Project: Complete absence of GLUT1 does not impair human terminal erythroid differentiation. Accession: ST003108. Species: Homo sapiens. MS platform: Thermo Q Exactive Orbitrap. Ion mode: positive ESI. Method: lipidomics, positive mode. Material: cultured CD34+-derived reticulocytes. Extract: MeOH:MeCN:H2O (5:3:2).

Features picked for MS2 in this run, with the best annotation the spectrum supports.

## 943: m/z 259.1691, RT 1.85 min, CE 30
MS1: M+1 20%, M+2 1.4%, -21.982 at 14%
57.0708 15 C4H9+
57.0741 2
62.0811 3
88.0741 3
92.1043 5
158.2010 3
188.0833 8 C12H12O2+•
203.1066 47 C13H15O2+ (C4H8 lost)
259.1693 100 C17H23O2+ precursor
Composition C17H23O2+; not identified further.

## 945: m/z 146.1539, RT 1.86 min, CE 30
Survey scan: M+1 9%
58.0660 27 C3H8N+ (C5H12O lost)
62.0607 4 C2H8NO+ (C6H12 lost)
67.0828 3
72.0816 43 C4H10N+ (C4H10O lost)
84.0813 4 C5H10N+ (C3H10O lost)
86.0970 49 C5H12N+ (C3H8O lost)
100.1124 28 C6H14N+ (C2H6O lost)
104.1074 46 C5H14NO+ (C3H6 lost)
112.1124 11 C7H14N+ (CH6O lost)
128.1071 15
128.1434 3 C8H18N+ (H2O lost)
129.1387 10
146.1539 100 C8H20NO+ precursor
C8H20NO+; most likely C8H19NO as [M+H]+. No structure assigned. Class: Organonitrogen compounds.

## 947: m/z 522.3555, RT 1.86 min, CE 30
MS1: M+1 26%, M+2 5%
85.0290 12 C4H5O2+
86.0970 8 C5H12N+
92.1012 17
92.1065 8
104.1075 67 C5H14NO+
159.0651 13 C7H11O4+
184.0731 100 C5H15NO4P+
216.2054 6
312.7316 6
400.7431 7
522.3542 10 C26H53NO7P+ precursor
Fragments are those of a lysophosphatidylcholine. Mass fits LPC 18:1, C26H52NO7P, as [M+H]+.
